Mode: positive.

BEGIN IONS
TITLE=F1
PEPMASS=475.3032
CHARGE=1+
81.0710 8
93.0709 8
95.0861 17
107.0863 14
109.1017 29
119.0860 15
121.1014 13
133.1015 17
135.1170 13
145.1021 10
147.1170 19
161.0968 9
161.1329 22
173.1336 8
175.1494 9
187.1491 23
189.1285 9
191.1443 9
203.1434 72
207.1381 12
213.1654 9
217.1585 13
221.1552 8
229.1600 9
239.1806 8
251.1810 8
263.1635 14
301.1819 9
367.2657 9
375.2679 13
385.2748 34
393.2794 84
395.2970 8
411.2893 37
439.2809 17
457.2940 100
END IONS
Fragments: 457.2940 C26H42NaO5+, 203.1434 C14H19O+. Formula C26H44O6 ([M+Na]+), rings plus double bonds: 5. No structure assigned. It comes off at 289 s.

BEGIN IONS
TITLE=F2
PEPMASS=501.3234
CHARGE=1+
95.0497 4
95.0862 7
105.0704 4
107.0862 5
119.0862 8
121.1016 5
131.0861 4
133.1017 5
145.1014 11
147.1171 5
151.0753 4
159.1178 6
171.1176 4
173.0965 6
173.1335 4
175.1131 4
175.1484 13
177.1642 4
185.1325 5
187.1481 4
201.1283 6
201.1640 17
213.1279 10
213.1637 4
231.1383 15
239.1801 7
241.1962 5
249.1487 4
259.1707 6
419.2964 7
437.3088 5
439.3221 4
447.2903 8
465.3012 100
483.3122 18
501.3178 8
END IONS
Fragment formulas: 483.3122 C30H43O5+, 465.3012 C30H41O4+. The ion is best explained as C30H45O6+. It comes off at 280 s.

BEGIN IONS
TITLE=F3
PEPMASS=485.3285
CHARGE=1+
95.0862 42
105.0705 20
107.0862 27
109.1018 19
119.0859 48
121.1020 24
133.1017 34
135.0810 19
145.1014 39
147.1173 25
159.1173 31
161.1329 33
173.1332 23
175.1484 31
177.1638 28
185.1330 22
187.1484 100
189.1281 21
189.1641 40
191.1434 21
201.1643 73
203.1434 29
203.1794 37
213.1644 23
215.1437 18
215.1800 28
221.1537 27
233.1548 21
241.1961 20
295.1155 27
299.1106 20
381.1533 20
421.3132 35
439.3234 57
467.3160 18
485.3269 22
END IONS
Peaks explained: 439.3234 C29H43O3+, 201.1643 C15H21+, 187.1484 C14H19+. Composition C30H45O5+; not identified further. It comes off at 288 s.

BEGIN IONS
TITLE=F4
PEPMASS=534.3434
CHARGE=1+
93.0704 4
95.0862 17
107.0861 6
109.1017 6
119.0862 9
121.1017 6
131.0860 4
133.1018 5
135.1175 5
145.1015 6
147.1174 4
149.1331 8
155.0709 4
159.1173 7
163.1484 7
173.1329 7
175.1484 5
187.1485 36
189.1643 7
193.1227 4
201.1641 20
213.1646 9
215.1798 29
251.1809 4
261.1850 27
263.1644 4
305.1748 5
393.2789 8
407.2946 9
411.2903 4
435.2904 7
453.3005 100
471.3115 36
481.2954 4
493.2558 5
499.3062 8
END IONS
Fragment formulas: 471.3115 C29H43O5+, 453.3005 C29H41O4+. Composition C30H48NO7+; not identified further. It comes off at 304 s.

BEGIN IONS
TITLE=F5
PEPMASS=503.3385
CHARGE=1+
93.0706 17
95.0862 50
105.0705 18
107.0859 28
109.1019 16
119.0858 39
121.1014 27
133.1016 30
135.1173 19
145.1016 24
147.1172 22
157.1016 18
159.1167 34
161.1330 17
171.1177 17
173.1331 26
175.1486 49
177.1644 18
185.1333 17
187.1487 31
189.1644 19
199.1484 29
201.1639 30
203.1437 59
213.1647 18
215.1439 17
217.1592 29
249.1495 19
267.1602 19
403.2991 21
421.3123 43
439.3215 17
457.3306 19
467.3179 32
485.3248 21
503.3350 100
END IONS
Formula only (level 4): C30H46O6, [M+H]+. It comes off at 287 s.

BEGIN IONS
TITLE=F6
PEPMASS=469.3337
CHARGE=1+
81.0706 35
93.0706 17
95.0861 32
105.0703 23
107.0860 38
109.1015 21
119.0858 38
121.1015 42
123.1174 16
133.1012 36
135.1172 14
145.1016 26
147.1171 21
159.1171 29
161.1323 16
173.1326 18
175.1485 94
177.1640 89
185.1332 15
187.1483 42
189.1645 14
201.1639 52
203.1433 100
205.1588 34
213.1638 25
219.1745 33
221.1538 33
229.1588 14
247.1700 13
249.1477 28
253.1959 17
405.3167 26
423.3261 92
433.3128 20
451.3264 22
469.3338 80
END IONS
Fragments: 423.3261 C29H43O2+, 203.1433 C14H19O+, 175.1485 C13H19+. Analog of Betulonic acid (C=C(C)C1CCC2(C(=O)O)CCC3(C)C(CCC4C5(C)CCC(=O)C(C)(C)C5CCC43C)C12); mass difference +13.9793, +O -H2. Likely C30H44O4, observed as [M+H]+. Reads as CH2 oxidized to a carbonyl. The scaffold is a hypothesis. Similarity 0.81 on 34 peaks. It comes off at 277 s.

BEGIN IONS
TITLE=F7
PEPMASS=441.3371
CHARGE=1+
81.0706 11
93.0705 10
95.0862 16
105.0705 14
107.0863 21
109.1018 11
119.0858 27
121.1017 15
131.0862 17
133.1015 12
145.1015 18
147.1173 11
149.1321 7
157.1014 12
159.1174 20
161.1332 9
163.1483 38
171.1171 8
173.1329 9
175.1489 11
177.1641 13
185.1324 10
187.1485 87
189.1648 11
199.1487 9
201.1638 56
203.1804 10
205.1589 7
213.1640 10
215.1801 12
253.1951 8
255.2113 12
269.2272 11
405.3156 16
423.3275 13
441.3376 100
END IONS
Main product ions: 201.1638 C15H21+, 187.1485 C14H19+. Composition C29H45O3+; not identified further. It comes off at 284 s.

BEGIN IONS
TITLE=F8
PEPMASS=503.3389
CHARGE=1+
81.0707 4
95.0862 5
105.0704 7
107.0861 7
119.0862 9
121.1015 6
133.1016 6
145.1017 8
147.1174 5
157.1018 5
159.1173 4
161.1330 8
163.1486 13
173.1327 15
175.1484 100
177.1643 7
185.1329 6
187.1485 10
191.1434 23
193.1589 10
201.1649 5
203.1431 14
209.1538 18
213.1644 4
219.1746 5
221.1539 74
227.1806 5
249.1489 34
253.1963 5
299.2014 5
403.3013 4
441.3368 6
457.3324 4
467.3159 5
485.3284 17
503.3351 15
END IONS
Ion C30H47O6+, likely [M+H]+ of C30H46O6; structure open. It comes off at 303 s.
Candidates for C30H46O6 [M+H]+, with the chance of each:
7% ilexgeninA, CC1CCC2(C(=O)O)CCC3(C)C(=CCC4C5(C)CCC(O)C(C)(C(=O)O)C5CCC43C)C2C1(C)O
7% CC1(C(=O)O)CCC2(C)CCC3(C)C(=CC(=O)C4C5(C)C(O)C(O)C(O)C(C)(C)C5CCC43C)C2C1
86% not listed

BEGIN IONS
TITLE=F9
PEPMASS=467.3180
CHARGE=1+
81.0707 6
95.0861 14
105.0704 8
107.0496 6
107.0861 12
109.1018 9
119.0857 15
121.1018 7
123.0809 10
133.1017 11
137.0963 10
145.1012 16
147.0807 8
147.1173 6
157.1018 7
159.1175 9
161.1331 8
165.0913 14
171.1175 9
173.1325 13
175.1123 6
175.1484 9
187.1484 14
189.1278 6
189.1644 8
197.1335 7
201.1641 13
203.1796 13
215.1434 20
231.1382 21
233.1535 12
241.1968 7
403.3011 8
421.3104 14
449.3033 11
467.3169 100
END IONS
Peaks explained: 231.1382 C15H19O2+, 215.1434 C15H19O+. Composition C30H43O4+; not identified further. It comes off at 281 s.

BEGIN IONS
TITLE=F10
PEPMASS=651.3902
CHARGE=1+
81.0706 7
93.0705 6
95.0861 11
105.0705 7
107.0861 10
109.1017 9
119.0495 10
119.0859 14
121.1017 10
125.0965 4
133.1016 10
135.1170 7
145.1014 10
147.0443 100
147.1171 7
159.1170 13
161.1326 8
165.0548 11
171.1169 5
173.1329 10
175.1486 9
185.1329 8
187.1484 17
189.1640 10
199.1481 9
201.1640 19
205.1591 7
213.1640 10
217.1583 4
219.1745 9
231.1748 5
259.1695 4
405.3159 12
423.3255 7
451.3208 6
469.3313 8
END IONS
Assigned ions: 405.3159 C29H41O+, 201.1640 C15H21+, 187.1484 C14H19+, 159.1170 C12H15+, 147.0443 C9H7O2+, 119.0859 C9H11+. Ion C39H55O8+, likely [M+H]+ of C39H54O8; structure open. It comes off at 290 s.

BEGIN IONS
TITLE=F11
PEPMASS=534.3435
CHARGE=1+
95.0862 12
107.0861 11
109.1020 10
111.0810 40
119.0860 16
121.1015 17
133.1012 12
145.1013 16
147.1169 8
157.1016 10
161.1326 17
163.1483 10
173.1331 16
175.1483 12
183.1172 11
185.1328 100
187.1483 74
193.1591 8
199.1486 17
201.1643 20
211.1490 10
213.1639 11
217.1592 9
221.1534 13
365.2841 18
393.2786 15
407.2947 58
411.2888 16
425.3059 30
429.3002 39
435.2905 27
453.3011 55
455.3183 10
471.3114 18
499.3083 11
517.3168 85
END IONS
Fragments: 517.3168 C30H45O7+, 453.3011 C29H41O4+, 407.2947 C28H39O2+, 187.1483 C14H19+, 185.1328 C14H17+, 111.0810 C7H11O+. Ion C30H48NO7+, likely [M+NH4]+ of C30H44O7; structure open. It comes off at 292 s.
Candidates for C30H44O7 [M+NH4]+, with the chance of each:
6% COC(=O)C1(C)CCC2(C(=O)O)CCC3C(=CCC4C3(C)CCC3C(C)(C=O)C(O)C(O)CC34C)C2C1
4% CC1(C)CCC2(C(=O)O)CCC3(C)C(=CCC4C5(C)CC(=O)OCC(C)(C(=O)O)C5CCC43C)C2C1O
4% CC1(C(=O)O)CCC2(C(=O)O)C(O)CC3(C)C(=CCC4C5(C)CCC(O)C(C)(C=O)C5CCC43C)C2C1
86% not listed

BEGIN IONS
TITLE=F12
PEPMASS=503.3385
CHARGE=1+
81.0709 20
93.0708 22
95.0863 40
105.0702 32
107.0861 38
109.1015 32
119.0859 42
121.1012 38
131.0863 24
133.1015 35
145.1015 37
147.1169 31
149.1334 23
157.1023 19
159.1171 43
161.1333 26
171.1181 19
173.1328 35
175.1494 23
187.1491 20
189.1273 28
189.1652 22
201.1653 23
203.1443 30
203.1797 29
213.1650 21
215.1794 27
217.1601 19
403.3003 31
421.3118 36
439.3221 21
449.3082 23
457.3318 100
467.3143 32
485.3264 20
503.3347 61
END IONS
Assigned ions: 457.3318 C29H45O4+, 159.1171 C12H15+, 119.0859 C9H11+, 95.0863 C7H11+. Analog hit: Asiatic Acid | CC1CCC2(C(=O)O)CCC3(C)C(=CCC4C5(C)CC(O)C(O)C(C)(CO)C5CCC43C)C2C1C | [M+H-H2O]+ | delta +31.9898 | +O2. Ion formula C30H47O6+. The formula is firmer than the structure. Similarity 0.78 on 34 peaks. It comes off at 268 s.

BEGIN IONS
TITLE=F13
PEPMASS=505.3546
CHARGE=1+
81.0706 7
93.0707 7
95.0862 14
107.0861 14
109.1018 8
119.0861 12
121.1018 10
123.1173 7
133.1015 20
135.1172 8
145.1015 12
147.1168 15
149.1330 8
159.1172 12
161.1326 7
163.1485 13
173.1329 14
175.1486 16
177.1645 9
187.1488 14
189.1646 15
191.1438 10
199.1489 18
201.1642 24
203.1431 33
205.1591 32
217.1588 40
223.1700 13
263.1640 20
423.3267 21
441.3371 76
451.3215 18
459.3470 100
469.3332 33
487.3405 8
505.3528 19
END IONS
Peaks explained: 459.3470 C29H47O4+, 441.3371 C29H45O3+, 217.1588 C15H21O+. Composition C30H49O6+; not identified further. It comes off at 280 s.

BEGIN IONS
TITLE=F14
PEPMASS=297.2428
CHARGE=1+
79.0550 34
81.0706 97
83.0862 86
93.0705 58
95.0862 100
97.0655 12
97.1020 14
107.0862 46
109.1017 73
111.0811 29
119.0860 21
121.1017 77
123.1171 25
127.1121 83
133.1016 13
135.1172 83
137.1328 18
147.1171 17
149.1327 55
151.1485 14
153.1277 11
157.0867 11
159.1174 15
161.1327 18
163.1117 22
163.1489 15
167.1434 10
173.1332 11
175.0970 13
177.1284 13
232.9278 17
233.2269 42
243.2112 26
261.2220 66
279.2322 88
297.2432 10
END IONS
Peaks explained: 279.2322 C18H31O2+, 95.0862 C7H11+, 81.0706 C6H9+. Composition C18H33O3+; not identified further. It comes off at 299 s.

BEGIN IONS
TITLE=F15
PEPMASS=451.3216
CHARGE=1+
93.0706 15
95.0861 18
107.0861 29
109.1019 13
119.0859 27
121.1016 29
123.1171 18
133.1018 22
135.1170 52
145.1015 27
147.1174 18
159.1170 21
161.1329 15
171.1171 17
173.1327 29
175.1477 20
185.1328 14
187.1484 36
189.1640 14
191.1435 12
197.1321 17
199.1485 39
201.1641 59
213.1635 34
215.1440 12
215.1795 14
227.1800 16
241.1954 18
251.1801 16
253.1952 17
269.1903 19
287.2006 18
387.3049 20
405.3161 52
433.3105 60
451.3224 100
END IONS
Neutral losses: H2O (water) to 433.3105, CH2O2 (formic acid (or H2O + CO)) to 405.3161. Level 3: C30H42O3 | [M+H]+ | Dysolenticin B or isomer | CC(C)=CC1C=C(C2CCC3(C)C4=CCC5C(C)(C)C(=O)CCC5(C)C4CCC23C)C(=O)O1. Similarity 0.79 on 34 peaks. Possibly an in-source product of F13. It comes off at 278 s.

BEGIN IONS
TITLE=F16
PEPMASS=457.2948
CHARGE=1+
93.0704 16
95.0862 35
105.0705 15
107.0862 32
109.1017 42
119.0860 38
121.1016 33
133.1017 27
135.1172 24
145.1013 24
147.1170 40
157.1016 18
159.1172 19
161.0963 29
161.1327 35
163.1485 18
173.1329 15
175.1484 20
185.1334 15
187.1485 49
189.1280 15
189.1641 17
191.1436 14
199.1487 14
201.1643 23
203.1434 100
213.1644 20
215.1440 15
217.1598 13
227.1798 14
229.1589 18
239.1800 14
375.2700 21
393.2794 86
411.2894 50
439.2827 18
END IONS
Fragment formulas: 393.2794 C27H37O2+, 203.1434 C14H19O+. Composition C28H41O5+; not identified further. It comes off at 287 s.

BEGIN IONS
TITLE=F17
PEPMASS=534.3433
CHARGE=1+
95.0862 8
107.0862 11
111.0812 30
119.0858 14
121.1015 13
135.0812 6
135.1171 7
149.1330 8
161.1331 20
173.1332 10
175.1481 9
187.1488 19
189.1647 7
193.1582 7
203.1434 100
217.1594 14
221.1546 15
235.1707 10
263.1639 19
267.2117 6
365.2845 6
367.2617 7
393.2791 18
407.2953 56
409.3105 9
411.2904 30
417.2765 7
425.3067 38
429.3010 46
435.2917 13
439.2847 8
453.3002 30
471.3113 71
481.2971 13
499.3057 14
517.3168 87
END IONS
Assigned ions: 517.3168 C30H45O7+, 471.3113 C29H43O5+, 203.1434 C14H19O+. Ion C30H48NO7+, likely [M+NH4]+ of C30H44O7; structure open. It comes off at 297 s.
Candidates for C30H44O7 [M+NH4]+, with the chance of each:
24% CC1(C(=O)O)CCC2(C)CCC3(C)C(=CC(=O)C4C(C)(CC(=O)O)C(C(C)(C)C(=O)O)CCC43C)C2C1
5% CC1(C)CCC2(C(=O)O)CCC3(C)C(=CCC4C5(C)CC(=O)OCC(C)(C(=O)O)C5CCC43C)C2C1O
71% not listed

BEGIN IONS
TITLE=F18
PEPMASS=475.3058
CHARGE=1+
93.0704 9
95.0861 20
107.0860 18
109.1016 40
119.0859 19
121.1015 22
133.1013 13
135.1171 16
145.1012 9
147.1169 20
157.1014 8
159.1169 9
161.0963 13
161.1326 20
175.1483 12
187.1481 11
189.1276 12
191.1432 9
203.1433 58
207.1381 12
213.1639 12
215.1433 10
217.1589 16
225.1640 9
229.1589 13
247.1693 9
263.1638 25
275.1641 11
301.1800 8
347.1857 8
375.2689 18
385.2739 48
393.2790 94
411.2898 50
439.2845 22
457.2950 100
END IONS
Composition C28H43O6+; not identified further. Another ion of the same compound would help confirm this. It comes off at 286 s.

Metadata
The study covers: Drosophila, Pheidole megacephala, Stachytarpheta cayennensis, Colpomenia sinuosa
Mass spectrometer: Q Exactive
Method: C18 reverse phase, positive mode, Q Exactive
Latitude and longitude as deposited: 21.63 N, 158.04 W
Extract: methanol-water (7:3)
Project: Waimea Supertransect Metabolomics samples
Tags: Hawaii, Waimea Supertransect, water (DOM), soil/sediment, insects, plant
